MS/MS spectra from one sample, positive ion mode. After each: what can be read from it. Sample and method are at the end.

{"spectrumId": "S1", "pepmass": 648.6276, "precursorCharge": "1+", "peak_list": {"85.1036": 10, "133.0913": 12, "252.2651": 16, "262.2516": [53, "C18H32N+"], "263.2670": 17, "264.2671": [100, "C18H34N+"], "265.2702": 16, "280.2608": 14, "282.2778": [33, "C18H36NO+"], "283.2887": 13, "362.1929": 14, "390.3637": 11, "483.3663": 10, "535.3248": 11, "549.4335": 11, "630.6155": [12, "C42H80NO2+ loss of H2O"], "646.4667": 10, "648.6362": [11, "C42H82NO3+ precursor"]}}
Assignment: Lipid: Cer 42:2;O2 (C42H81NO3, [M+H]+). Retention time: 633 s.

{"spectrumId": "S2", "pepmass": 650.6431, "precursorCharge": "1+", "peak_list": {"117.0942": 8, "246.1205": 9, "253.2772": 12, "264.2694": [100, "C18H34N+"], "265.2700": 15, "282.2774": [23, "C18H36NO+"], "312.3169": 8, "322.2451": 8, "324.1427": 15, "416.2859": 8, "491.3317": 8, "494.3413": 8, "542.3096": 8, "615.6155": 10, "631.6255": 10, "647.4313": 23, "648.4280": 10, "648.6069": 8}}
Assignment: Level 3: Cer 18:1;O2/24:0 | C42H83NO3 | [M+H]+. Double-bond positions are not determined. Retention time: 601 s.

{"spectrumId": "S3", "pepmass": 644.5134, "precursorCharge": "1+", "peak_list": {"193.0522": 13, "245.1105": 17, "250.1309": 13, "262.2506": 26, "264.2659": 28, "286.1421": [30, "C17H20NO3+"], "291.1967": [13, "C18H27O3+"], "322.1585": 25, "345.1997": 18, "360.2089": 13, "378.2273": 21, "406.2223": 18, "443.2699": 12, "490.2910": 12, "531.4139": 16, "641.4837": 12, "641.5255": 16, "644.5112": [100, "C36H70NO8+ precursor"]}}
Assignment: Lipid: HexCer 30:1;O2 (C36H69NO8, [M+H]+). Retention time: 657 s.

{"spectrumId": "S4", "pepmass": 288.1949, "precursorCharge": "1+", "peak_list": {"45.0435": 12, "123.0931": 11, "131.0856": [10, "C10H11+ loss of C8H15NO2"], "133.0525": 12, "146.0610": [23, "C9H8NO+ loss of C9H18O"], "147.0648": 17, "174.0607": 9, "175.0627": 100, "186.0562": 72, "187.0584": 25, "188.0358": 10, "188.0696": [20, "C11H10NO2+ loss of C7H16"], "188.1040": 9, "201.0673": 9, "202.0847": [29, "C12H12NO2+ loss of C6H14"], "257.1693": 9, "286.1796": 26, "288.1957": [62, "C18H26NO2+ precursor"]}}
Assignment: Composition C18H26NO2+; not identified further. Likely class: Quinolines and derivatives. Retention time: 649 s.

{"spectrumId": "S5", "pepmass": 648.6270, "precursorCharge": "1+", "peak_list": {"81.0688": [6, "C6H9+"], "87.0398": 6, "105.9752": 6, "121.0957": 7, "123.1129": 7, "252.2697": [21, "C17H34N+"], "264.2692": [100, "C18H34N+"], "265.2721": 17, "282.2792": [46, "C18H36NO+"], "283.2785": 10, "387.2285": 6, "496.2835": 6, "529.6816": 6, "604.6572": 6, "616.6232": 6, "633.6223": 7, "646.5909": 9, "646.6391": 6}}
Assignment: [M+H]+ of Cer 18:1;O2/24:1, C42H81NO3 (rule-based lipid annotation). Retention time: 764 s.

{"spectrumId": "S6", "pepmass": 758.5698, "precursorCharge": "1+", "peak_list": {"99.0566": 14, "115.0362": 13, "147.1104": 13, "152.9709": 22, "184.0722": [100, "C5H15NO4P+"], "185.0791": 13, "186.0757": 12, "298.1072": 12, "311.1448": 16, "383.2256": 12, "434.2690": [13, "C21H41NO6P+"], "470.7674": 14, "560.1987": 18, "611.1268": 18, "622.0384": 14, "642.4276": 19, "650.7020": 14, "657.0864": 18}}
Assignment: Fragments are those of a phosphatidylcholine. Mass fits PC 34:2, C42H80NO8P, as [M+H]+. Only the total of carbons and double bonds is known. Retention time: 809 s.

{"spectrumId": "S7", "pepmass": 758.5710, "precursorCharge": "1+", "peak_list": {"86.0934": 5, "124.9988": [9, "C2H6O4P+"], "164.0119": 5, "184.0736": [100, "C5H15NO4P+"], "185.0764": 7, "219.0600": 5, "299.0602": 5, "312.1279": 6, "341.0062": 5, "429.9682": 5, "559.5271": 6, "615.5093": [6, "C36H72O5P+ loss of C6H9NO3"], "645.4413": 5, "703.0363": 6, "751.2078": 6, "755.5836": 6, "756.4982": 8, "758.5724": [44, "C42H81NO8P+ precursor"]}}
Assignment: Lipid: PC 34:2 (C42H80NO8P, [M+H]+). Sum composition; the individual chains are not resolved. Retention time: 742 s.

{"spectrumId": "S8", "pepmass": 692.5200, "precursorCharge": "1+", "peak_list": {"109.1023": [26, "C8H13+"], "113.1401": 13, "187.1292": 14, "239.2364": [18, "C16H31O+"], "265.2523": [13, "C18H33O+"], "281.1432": 17, "282.2822": 20, "335.2339": [13, "C17H36O4P+"], "338.2034": 13, "387.1776": 13, "416.9879": 13, "435.2844": [14, "C22H44O6P+"], "550.4896": 16, "551.5022": [100, "C35H67O4+ loss of C2H8NO4P"], "552.5077": 35, "553.5038": 15, "689.4394": 31, "690.4310": 18}}
Assignment: phosphatidylethanolamine; PE 32:0; C37H74NO8P; [M+H]+. Retention time: 545 s.

{"spectrumId": "S9", "pepmass": 538.5200, "precursorCharge": "1+", "peak_list": {"91.0542": [11, "C7H7+"], "98.1054": 18, "115.0789": 14, "121.1054": 12, "211.2025": 15, "256.2842": 15, "264.2671": [73, "C18H34N+"], "265.2732": 37, "282.2791": [100, "C18H36NO+"], "283.2829": 24, "284.2915": 15, "287.0809": 14, "292.2028": 12, "299.3022": 21, "300.2950": 14, "311.2915": 16, "523.5877": 12, "536.4812": 13}}
Assignment: [M+H]+ of Cer 18:1;O2/16:0, C34H67NO3 (rule-based lipid annotation). Retention time: 725 s.

{"spectrumId": "S10", "pepmass": 538.5220, "precursorCharge": "1+", "peak_list": {"83.0767": 8, "97.0986": 6, "112.1168": 6, "129.0180": 8, "149.1327": [12, "C11H17+"], "208.8828": 6, "236.8229": 7, "252.2684": [12, "C17H34N+"], "257.2615": 6, "264.2237": 8, "264.2677": [76, "C18H34N+"], "265.2724": 22, "281.2972": 9, "282.2775": [100, "C18H36NO+"], "283.2809": 24, "285.2979": 6, "299.3049": 19, "536.4890": 13}}
Assignment: Lipid: Cer 18:1;O2/16:0 (C34H67NO3, [M+H]+). Retention time: 660 s.

{"spectrumId": "S11", "pepmass": 762.6011, "precursorCharge": "1+", "peak_list": {"81.0688": [6, "C6H9+"], "86.0968": [5, "C5H12N+"], "95.0927": 5, "124.9992": [5, "C2H6O4P+"], "126.0058": 5, "126.0571": 5, "154.1014": 5, "169.0717": 6, "184.0732": [100, "C5H15NO4P+"], "185.0758": 20, "190.0720": [5, "C7H12NO5+"], "520.2787": 6, "558.5528": 5, "622.0101": 5, "623.4954": 5, "625.5093": 8, "707.6170": 5, "762.5961": [5, "C42H85NO8P+ precursor"]}}
Assignment: [M+H]+ of PC 34:0, C42H84NO8P (rule-based lipid annotation). Sum composition; the individual chains are not resolved. Retention time: 497 s.

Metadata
MS platform: maXis
Run type: blank
Title: CF Strains ASM Media
MassIVE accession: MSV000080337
